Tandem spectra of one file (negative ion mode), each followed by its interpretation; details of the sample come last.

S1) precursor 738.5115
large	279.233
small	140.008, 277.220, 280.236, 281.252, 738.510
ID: C41H73NO8P-; most likely C41H74NO8P as [M-H]-. No structure assigned. Confidence 1.00. Retention 4.0 min. Collision energy 20.
Annotated peaks: m/z 279.233 C18H31O2-; m/z 738.510 C41H73NO8P- (precursor)

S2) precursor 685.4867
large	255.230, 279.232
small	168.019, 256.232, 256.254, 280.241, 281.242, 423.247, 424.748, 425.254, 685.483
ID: C38H70O8P-; most likely C38H71O8P as [M-H]-. No structure assigned. Likely class: Glycerophospholipids. Confidence 0.99. Retention 4.1 min. Collision energy 20.
Structure candidates for C38H71O8P [M-H]-, most likely first: 13% CCCCCC=CCC=CCCCCCCCC(=O)OCC(COP(=O)(O)OC)OC(=O)CCCCCCCCCCCCCCC (in silico); 11% CCCCCCC=CCCCCCCCC(=O)OCC(COP(=O)(O)OC)OC(=O)CCCCCCCC=CCCCCCCCC; 4% CCCCCCCC=CCCCCCCCC(=O)OCC(COP(=O)(O)OC)OC(=O)CCCCCCCC=CCCCCCCC; 72% other
Annotated peaks: m/z 279.232 C18H31O2-; m/z 685.483 C38H70O8P- (precursor)

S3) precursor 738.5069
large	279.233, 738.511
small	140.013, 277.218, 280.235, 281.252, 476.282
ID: [M-H]- of PE 18:2_18:2, C41H74NO8P (rule-based lipid annotation). Retention 4.1 min. Collision energy 20.
Annotated peaks: m/z 277.218 C18H29O2-; m/z 279.233 C18H31O2-; m/z 738.511 C41H73NO8P- (precursor)

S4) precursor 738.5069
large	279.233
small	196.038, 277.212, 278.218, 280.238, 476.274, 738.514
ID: Fragments are those of a phosphatidylethanolamine. Mass fits PE 18:2_18:2, C41H74NO8P, as [M-H]-. Retention 4.1 min. Collision energy 20.
Annotated peaks: m/z 196.038 C5H11NO5P-; m/z 279.233 C18H31O2-; m/z 738.514 C41H73NO8P- (precursor)

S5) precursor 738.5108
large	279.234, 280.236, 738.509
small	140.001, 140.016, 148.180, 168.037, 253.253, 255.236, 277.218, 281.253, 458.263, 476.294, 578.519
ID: C41H73NO8P-; most likely C41H74NO8P as [M-H]-. No structure assigned. Likely class: Glycerophospholipids. Confidence 0.95. Retention 4.1 min. Collision energy 20.
Annotated peaks: m/z 277.218 C18H29O2-; m/z 279.234 C18H31O2-; m/z 738.509 C41H73NO8P- (precursor)

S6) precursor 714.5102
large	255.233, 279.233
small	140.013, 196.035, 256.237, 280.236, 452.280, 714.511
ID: Fragments are those of a phosphatidylethanolamine. Mass fits PE 16:0_18:2, C39H74NO8P, as [M-H]-. Retention 4.2 min. Collision energy 20.
Annotated peaks: m/z 255.233 C16H31O2-; m/z 279.233 C18H31O2-; m/z 452.280 C21H43NO7P-; m/z 714.511 C39H73NO8P- (precursor)

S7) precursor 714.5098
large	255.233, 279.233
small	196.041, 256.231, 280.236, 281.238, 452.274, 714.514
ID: Lipid: PE 16:0_18:2 (C39H74NO8P, [M-H]-). Retention 4.2 min. Collision energy 20.
Annotated peaks: m/z 255.233 C16H31O2-; m/z 279.233 C18H31O2-; m/z 714.514 C39H73NO8P- (precursor)

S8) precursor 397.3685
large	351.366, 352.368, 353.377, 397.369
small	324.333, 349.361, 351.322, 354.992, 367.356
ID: Ion formula C25H49O3-; adduct and structure open. Confidence 0.97. Retention 4.2 min. Collision energy 20.
Annotated peaks: m/z 351.366 C24H47O- loss of CH2O2; m/z 353.377 C24H49O- loss of CO2; m/z 397.369 C25H49O3- (precursor)

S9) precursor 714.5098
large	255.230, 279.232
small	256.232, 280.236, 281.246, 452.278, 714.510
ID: Lipid: PE 16:0_18:2 (C39H74NO8P, [M-H]-). Retention 4.2 min. Collision energy 20.
Annotated peaks: m/z 279.232 C18H31O2-; m/z 714.510 C39H73NO8P- (precursor)

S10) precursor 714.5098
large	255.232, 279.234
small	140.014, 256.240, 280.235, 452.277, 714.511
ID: Level 3: PE 16:0_18:2 | C39H74NO8P | [M-H]-. Retention 4.2 min. Collision energy 20.
Annotated peaks: m/z 255.232 C16H31O2-; m/z 279.234 C18H31O2-; m/z 452.277 C21H43NO7P-; m/z 714.511 C39H73NO8P- (precursor)

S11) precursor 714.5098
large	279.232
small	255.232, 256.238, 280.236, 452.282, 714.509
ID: C39H73NO8P-; most likely C39H74NO8P as [M-H]-. No structure assigned. Likely class: Glycerophospholipids. Confidence 1.00. Retention 4.3 min. Collision energy 20.
Annotated peaks: m/z 255.232 C16H31O2-; m/z 279.232 C18H31O2-; m/z 714.509 C39H73NO8P- (precursor)

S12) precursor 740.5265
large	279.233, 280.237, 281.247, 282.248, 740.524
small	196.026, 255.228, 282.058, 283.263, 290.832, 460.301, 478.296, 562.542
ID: C41H75NO8P-; most likely C41H76NO8P as [M-H]-. No structure assigned. Confidence 0.96. Retention 4.3 min. Collision energy 20.
Annotated peaks: m/z 279.233 C18H31O2-; m/z 281.247 C18H33O2-; m/z 740.524 C41H75NO8P- (precursor)

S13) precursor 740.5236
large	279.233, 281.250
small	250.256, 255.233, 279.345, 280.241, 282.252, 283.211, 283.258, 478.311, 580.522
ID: C41H75NO8P-; most likely C41H76NO8P as [M-H]-. No structure assigned. Confidence 0.96. Retention 4.3 min. Collision energy 20.
Annotated peaks: m/z 255.233 C16H31O2-; m/z 279.233 C18H31O2-; m/z 281.250 C18H33O2-

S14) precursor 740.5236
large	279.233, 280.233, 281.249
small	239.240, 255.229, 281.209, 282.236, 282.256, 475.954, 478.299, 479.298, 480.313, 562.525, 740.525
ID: C41H75NO8P-; most likely C41H76NO8P as [M-H]-. No structure assigned. Confidence 0.94. Retention 4.3 min. Collision energy 20.
Annotated peaks: m/z 279.233 C18H31O2-; m/z 281.249 C18H33O2-; m/z 478.299 C23H45NO7P-; m/z 480.313 C23H47NO7P-; m/z 740.525 C41H75NO8P- (precursor)

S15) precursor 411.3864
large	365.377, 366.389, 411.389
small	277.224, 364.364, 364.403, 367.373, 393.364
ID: Ion formula C26H51O3-; adduct and structure open. Likely class: Fatty Acyls. Confidence 1.00. Retention 4.4 min. Collision energy 20.
Annotated peaks: m/z 365.377 C25H49O- loss of CH2O2; m/z 411.389 C26H51O3- (precursor)

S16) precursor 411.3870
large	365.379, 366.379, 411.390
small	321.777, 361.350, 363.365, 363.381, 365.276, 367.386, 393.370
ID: Level 2: 2-Hydroxycerotic acid | C26H52O3 | [M-H]- | CCCCCCCCCCCCCCCCCCCCCCCCC(O)C(=O)O In shorthand, FA 26:0;O. Chain isomers are possible. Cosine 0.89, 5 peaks. Retention 4.4 min. Collision energy 20.
Annotated peaks: m/z 363.365 C25H47O- loss of CH4O2; m/z 365.379 C25H49O- loss of CH2O2; m/z 411.390 C26H51O3- (precursor)

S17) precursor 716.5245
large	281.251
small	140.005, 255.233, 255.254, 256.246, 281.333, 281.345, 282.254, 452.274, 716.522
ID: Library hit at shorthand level: PE 16:0_18:1 | C39H76NO8P | [M-H]-. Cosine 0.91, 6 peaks. Retention 4.5 min. Collision energy 20.
Annotated peaks: m/z 255.233 C16H31O2-; m/z 281.251 C18H33O2-; m/z 716.522 C39H75NO8P- (precursor)

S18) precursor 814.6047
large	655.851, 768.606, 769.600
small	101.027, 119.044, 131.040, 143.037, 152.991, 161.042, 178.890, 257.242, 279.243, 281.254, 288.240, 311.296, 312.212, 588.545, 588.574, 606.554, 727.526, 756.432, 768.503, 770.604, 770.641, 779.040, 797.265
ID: Ion formula C45H84NO11-; adduct and structure open. Confidence 0.94. Retention 4.5 min. Collision energy 20.
Annotated peaks: m/z 588.574 C39H74NO2-; m/z 768.606 C44H82NO9- loss of CH2O2

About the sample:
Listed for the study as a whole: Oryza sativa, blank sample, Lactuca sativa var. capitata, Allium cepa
Acquired on: Waters Xevo G2 Q-Tof
This injection: organism: Ananas comosus; tissue: vegetative shoot apex, leaf
Data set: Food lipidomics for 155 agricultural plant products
